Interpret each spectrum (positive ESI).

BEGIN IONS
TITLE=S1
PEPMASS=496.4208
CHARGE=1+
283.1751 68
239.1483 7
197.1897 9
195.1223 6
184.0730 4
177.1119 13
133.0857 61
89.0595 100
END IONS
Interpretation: C26H58NO7+; most likely C26H54O7 as [M+NH4]+. No structure assigned. Likely class: Organooxygen compounds. Elutes at 617 s.
Structure candidates for C26H54O7 [M+NH4]+, most likely first: 3,6,9,12,15,18-Hexaoxadotriacontan-1-ol, CCCCCCCCCCCCCCOCCOCCOCCOCCOCCOCCO (30%) | CCCCCCCCCCCCC(C)OCCOCCOCCOCCOCCOCCO (in silico) (7%) | none of these (63%)
Peaks: 195.1223 C8H19O5+ | 197.1897 C13H25O+ | 239.1483 C10H23O6+ | 283.1751 C12H27O7+

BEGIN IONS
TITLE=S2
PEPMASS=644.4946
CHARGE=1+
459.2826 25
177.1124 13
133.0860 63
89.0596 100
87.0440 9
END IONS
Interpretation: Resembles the [M+NH4]+ spectrum of Polidocanol (CCCCCCCCCCCCOCCOCCOCCOCCOCCOCCOCCOCCOCCO, m/z 600.4681); the precursor differs by +C2H4O. So [M+NH4]+ of C32H66O11. The formula is firmer than the structure. Elutes at 618 s.
Peaks: 87.0440 C4H7O2+ | 89.0596 C4H9O2+ | 133.0860 C6H13O3+ | 177.1124 C8H17O4+

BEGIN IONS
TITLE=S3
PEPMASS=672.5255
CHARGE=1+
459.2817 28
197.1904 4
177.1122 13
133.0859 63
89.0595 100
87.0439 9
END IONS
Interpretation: C34H74NO11+; most likely C34H70O11 as [M+NH4]+. No structure assigned. Likely class: Organooxygen compounds. Elutes at 619 s.
Structure candidates for C34H70O11 [M+NH4]+, most likely first: CCCCCCCCCCCCCCOCCOCCOCCOCCOCCOCCOCCOCCOCCOCCO (28%) | CCCCCCCCCCCCC(C)OCCOCCOCCOCCOCCOCCOCCOCCOCCOCCO (in silico) (5%) | none of these (67%)
Peaks: 87.0439 C4H7O2+ | 89.0595 C4H9O2+ | 133.0859 C6H13O3+ | 177.1122 C8H17O4+ | 197.1904 C13H25O+

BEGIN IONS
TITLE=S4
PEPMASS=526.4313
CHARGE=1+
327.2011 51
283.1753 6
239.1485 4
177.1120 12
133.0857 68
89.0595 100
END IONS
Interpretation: C27H60NO8+; most likely C27H56O8 as [M+NH4]+. No structure assigned. Likely class: Organooxygen compounds. Elutes at 619 s.
Structure candidates for C27H56O8 [M+NH4]+, most likely first: CCCCCCCCCCCCCOCCOCCOCCOCCOCCOCCOCCO (19%) | CCCCCCCCCCCC(C)OCCOCCOCCOCCOCCOCCOCCO (in silico) (10%) | none of these (71%)
Peaks: 239.1485 C10H23O6+ | 283.1753 C12H27O7+ | 327.2011 C14H31O8+

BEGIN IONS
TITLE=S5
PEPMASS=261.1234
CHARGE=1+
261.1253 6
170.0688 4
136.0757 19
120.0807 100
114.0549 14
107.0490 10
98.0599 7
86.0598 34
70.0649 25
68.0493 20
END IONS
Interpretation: C14H17N2O3+; most likely C14H16N2O3 as [M+H]+. No structure assigned. Likely class: Carboxylic acids and derivatives. Elutes at 619 s.
Structure candidates for C14H16N2O3 [M+H]+, most likely first: cyclo(Phe-4-Hyp), O=C1C(Cc2ccccc2)N=C(O)C2CC(O)CN12 (30%) | cyclo(tyrosyl-prolyl), O=C1NC(Cc2ccc(O)cc2)C(=O)N2CCCC12 (27%) | cyclo(-L-Phe-D-6-Hyp), O=C1C(Cc2ccccc2)N=C(O)C2(O)CCCN12 (9%) | O=C1NC(Cc2ccccc2)C(=O)N2CCC(O)C12 (3%) | none of these (31%)
Peaks: 68.0493 C4H6N+ | 70.0649 C4H8N+ | 86.0598 C4H8NO+ | 98.0599 C5H8NO+ | 107.0490 C7H7O+ | 114.0549 C5H8NO2+ | 120.0807 C8H10N+ | 136.0757 C8H10NO+ | 261.1253 precursor

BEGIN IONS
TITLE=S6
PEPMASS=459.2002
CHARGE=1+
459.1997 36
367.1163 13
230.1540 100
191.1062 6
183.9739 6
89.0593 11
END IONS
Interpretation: No confident match or formula. Elutes at 619 s.

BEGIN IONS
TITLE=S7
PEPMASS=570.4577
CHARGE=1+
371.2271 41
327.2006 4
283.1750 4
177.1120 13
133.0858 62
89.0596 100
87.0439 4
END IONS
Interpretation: C29H64NO9+; most likely C29H60O9 as [M+NH4]+. No structure assigned. Likely class: Organooxygen compounds. Elutes at 620 s.
Structure candidates for C29H60O9 [M+NH4]+, most likely first: CCCCCCCCCCCC(C)OCCOCCOCCOCCOCCOCCOCCOCCO (26%) | CCCCCCCCCCCCCOCCOCCOCCOCCOCCOCCOCCOCCO (14%) | CCCCCCCCCCC(CC)OCCOCCOCCOCCOCCOCCOCCOCCO (in silico) (4%) | CCCCCCC(CCCCCC)OCCOCCOCCOCCOCCOCCOCCOCCO (in silico) (3%) | none of these (53%)
Peaks: 87.0439 C4H7O2+ | 89.0596 C4H9O2+ | 133.0858 C6H13O3+ | 177.1120 C8H17O4+ | 283.1750 C12H27O7+ | 327.2006 C14H31O8+ | 371.2271 C16H35O9+

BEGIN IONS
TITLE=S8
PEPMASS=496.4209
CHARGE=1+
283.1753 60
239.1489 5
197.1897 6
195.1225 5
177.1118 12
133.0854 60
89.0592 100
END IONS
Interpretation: C26H58NO7+; most likely C26H54O7 as [M+NH4]+. No structure assigned. Likely class: Organooxygen compounds. Elutes at 621 s.
Structure candidates for C26H54O7 [M+NH4]+, most likely first: 3,6,9,12,15,18-Hexaoxadotriacontan-1-ol, CCCCCCCCCCCCCCOCCOCCOCCOCCOCCOCCO (30%) | CCCCCCCCCCCCC(C)OCCOCCOCCOCCOCCOCCO (in silico) (7%) | none of these (63%)
Peaks: 195.1225 C8H19O5+ | 197.1897 C13H25O+ | 239.1489 C10H23O6+ | 283.1753 C12H27O7+

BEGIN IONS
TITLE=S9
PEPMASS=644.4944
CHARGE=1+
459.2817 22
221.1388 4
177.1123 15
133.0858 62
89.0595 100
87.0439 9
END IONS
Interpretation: C32H70NO11+; most likely C32H66O11 as [M+NH4]+. No structure assigned. Likely class: Organooxygen compounds. Elutes at 622 s.
Structure candidates for C32H66O11 [M+NH4]+, most likely first: CCCCCCCCCCCCOCCOCCOCCOCCOCCOCCOCCOCCOCCOCCO (37%) | CC(C)CC(C)CC(CC(C)C)OCCOCCOCCOCCOCCOCCOCCOCCOCCOCCO (6%) | CCCCCCCCCCC(C)OCCOCCOCCOCCOCCOCCOCCOCCOCCOCCO (in silico) (4%) | none of these (53%)
Peaks: 87.0439 C4H7O2+ | 89.0595 C4H9O2+ | 133.0858 C6H13O3+ | 177.1123 C8H17O4+ | 221.1388 C10H21O5+

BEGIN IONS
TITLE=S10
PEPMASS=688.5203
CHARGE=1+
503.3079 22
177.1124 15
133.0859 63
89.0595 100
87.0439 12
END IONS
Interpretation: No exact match. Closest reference: Polidocanol, CCCCCCCCCCCCOCCOCCOCCOCCOCCOCCOCCOCCOCCO ([M+NH4]+ 600.4681), shifted by +88.0524 (+C4H8O2). Likely C34H70O12, observed as [M+NH4]+. The formula is firmer than the structure. Elutes at 622 s.
Peaks: 87.0439 C4H7O2+ | 89.0595 C4H9O2+ | 133.0859 C6H13O3+ | 177.1124 C8H17O4+

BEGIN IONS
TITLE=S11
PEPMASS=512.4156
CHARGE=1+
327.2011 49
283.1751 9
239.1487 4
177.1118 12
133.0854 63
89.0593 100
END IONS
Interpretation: C26H58NO8+; most likely C26H54O8 as [M+NH4]+. No structure assigned. Likely class: Organooxygen compounds. Elutes at 622 s.
Structure candidates for C26H54O8 [M+NH4]+, most likely first: Dodecylheptaglycol, CCCCCCCCCCCCOCCOCCOCCOCCOCCOCCOCCO (30%) | CCCCCCCCCCC(C)OCCOCCOCCOCCOCCOCCOCCO (in silico) (5%) | none of these (65%)
Peaks: 89.0593 C4H9O2+ | 133.0854 C6H13O3+ | 177.1118 C8H17O4+ | 239.1487 C10H23O6+ | 283.1751 C12H27O7+ | 327.2011 C14H31O8+

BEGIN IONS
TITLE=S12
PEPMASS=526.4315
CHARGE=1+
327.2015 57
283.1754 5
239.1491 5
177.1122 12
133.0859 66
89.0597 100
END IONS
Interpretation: C27H60NO8+; most likely C27H56O8 as [M+NH4]+. No structure assigned. Likely class: Organooxygen compounds. Elutes at 623 s.
Structure candidates for C27H56O8 [M+NH4]+, most likely first: CCCCCCCCCCCCCOCCOCCOCCOCCOCCOCCOCCO (19%) | CCCCCCCCCCCC(C)OCCOCCOCCOCCOCCOCCOCCO (in silico) (10%) | none of these (71%)
Peaks: 239.1491 C10H23O6+ | 283.1754 C12H27O7+ | 327.2015 C14H31O8+

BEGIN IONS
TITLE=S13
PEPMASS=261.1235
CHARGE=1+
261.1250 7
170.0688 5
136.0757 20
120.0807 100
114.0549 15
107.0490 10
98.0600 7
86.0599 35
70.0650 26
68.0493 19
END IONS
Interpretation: C14H17N2O3+; most likely C14H16N2O3 as [M+H]+. No structure assigned. Likely class: Carboxylic acids and derivatives. Elutes at 624 s.
Structure candidates for C14H16N2O3 [M+H]+, most likely first: cyclo(Phe-4-Hyp), O=C1C(Cc2ccccc2)N=C(O)C2CC(O)CN12 (30%) | cyclo(tyrosyl-prolyl), O=C1NC(Cc2ccc(O)cc2)C(=O)N2CCCC12 (27%) | cyclo(-L-Phe-D-6-Hyp), O=C1C(Cc2ccccc2)N=C(O)C2(O)CCCN12 (9%) | O=C1NC(Cc2ccccc2)C(=O)N2CCC(O)C12 (3%) | none of these (31%)
Peaks: 68.0493 C4H6N+ | 70.0650 C4H8N+ | 86.0599 C4H8NO+ | 98.0600 C5H8NO+ | 107.0490 C7H7O+ | 114.0549 C5H8NO2+ | 120.0807 C8H10N+ | 136.0757 C8H10NO+ | 261.1250 precursor

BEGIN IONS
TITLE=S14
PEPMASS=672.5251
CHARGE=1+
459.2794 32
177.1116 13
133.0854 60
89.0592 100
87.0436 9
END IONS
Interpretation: C34H74NO11+; most likely C34H70O11 as [M+NH4]+. No structure assigned. Likely class: Organooxygen compounds. Elutes at 624 s.
Structure candidates for C34H70O11 [M+NH4]+, most likely first: CCCCCCCCCCCCCCOCCOCCOCCOCCOCCOCCOCCOCCOCCOCCO (28%) | CCCCCCCCCCCCC(C)OCCOCCOCCOCCOCCOCCOCCOCCOCCOCCO (in silico) (5%) | none of these (67%)
Peaks: 87.0436 C4H7O2+ | 89.0592 C4H9O2+ | 133.0854 C6H13O3+ | 177.1116 C8H17O4+ | 459.2794 C20H43O11+

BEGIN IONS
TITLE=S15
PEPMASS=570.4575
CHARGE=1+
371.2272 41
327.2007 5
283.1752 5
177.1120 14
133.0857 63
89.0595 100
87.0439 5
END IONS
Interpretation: C29H64NO9+; most likely C29H60O9 as [M+NH4]+. No structure assigned. Likely class: Organooxygen compounds. Elutes at 624 s.
Structure candidates for C29H60O9 [M+NH4]+, most likely first: CCCCCCCCCCCC(C)OCCOCCOCCOCCOCCOCCOCCOCCO (26%) | CCCCCCCCCCCCCOCCOCCOCCOCCOCCOCCOCCOCCO (14%) | CCCCCCCCCCC(CC)OCCOCCOCCOCCOCCOCCOCCOCCO (in silico) (4%) | CCCCCCC(CCCCCC)OCCOCCOCCOCCOCCOCCOCCOCCO (in silico) (3%) | none of these (53%)
Peaks: 87.0439 C4H7O2+ | 89.0595 C4H9O2+ | 133.0857 C6H13O3+ | 177.1120 C8H17O4+ | 283.1752 C12H27O7+ | 327.2007 C14H31O8+ | 371.2272 C16H35O9+

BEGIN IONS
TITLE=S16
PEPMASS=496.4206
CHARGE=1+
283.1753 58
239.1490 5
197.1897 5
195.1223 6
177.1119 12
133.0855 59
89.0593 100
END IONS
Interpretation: C26H58NO7+; most likely C26H54O7 as [M+NH4]+. No structure assigned. Likely class: Organooxygen compounds. Elutes at 625 s.
Structure candidates for C26H54O7 [M+NH4]+, most likely first: 3,6,9,12,15,18-Hexaoxadotriacontan-1-ol, CCCCCCCCCCCCCCOCCOCCOCCOCCOCCOCCO (30%) | CCCCCCCCCCCCC(C)OCCOCCOCCOCCOCCOCCO (in silico) (7%) | none of these (63%)
Peaks: 195.1223 C8H19O5+ | 197.1897 C13H25O+ | 239.1490 C10H23O6+ | 283.1753 C12H27O7+

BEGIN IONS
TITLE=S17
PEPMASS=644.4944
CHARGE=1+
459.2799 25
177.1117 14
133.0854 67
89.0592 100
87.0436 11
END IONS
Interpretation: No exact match. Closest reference: Polidocanol, CCCCCCCCCCCCOCCOCCOCCOCCOCCOCCOCCOCCOCCO ([M+NH4]+ 600.4681), shifted by +44.0262 (+C2H4O). So [M+NH4]+ of C32H66O11. Treat the relationship as a lead only. Elutes at 626 s.
Peaks: 87.0436 C4H7O2+ | 89.0592 C4H9O2+ | 133.0854 C6H13O3+ | 177.1117 C8H17O4+ | 459.2799 C20H43O11+

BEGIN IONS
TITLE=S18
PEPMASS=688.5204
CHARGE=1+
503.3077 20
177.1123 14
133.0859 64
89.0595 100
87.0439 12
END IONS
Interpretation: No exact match. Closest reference: Polidocanol, CCCCCCCCCCCCOCCOCCOCCOCCOCCOCCOCCOCCOCCO ([M+NH4]+ 600.4681), shifted by +88.0524 (+C4H8O2). Likely C34H70O12, observed as [M+NH4]+. The formula is firmer than the structure. Elutes at 626 s.
Peaks: 87.0439 C4H7O2+ | 89.0595 C4H9O2+ | 133.0859 C6H13O3+ | 177.1123 C8H17O4+

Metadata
Organism: Escherichia coli
Mass spectrometer: Orbitrap ID-X
Study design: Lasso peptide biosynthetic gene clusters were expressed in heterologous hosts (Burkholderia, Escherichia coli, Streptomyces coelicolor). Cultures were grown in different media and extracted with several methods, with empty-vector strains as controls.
Method: Orbitrap ID-X LC-MS/MS
Extract: butanol
Project: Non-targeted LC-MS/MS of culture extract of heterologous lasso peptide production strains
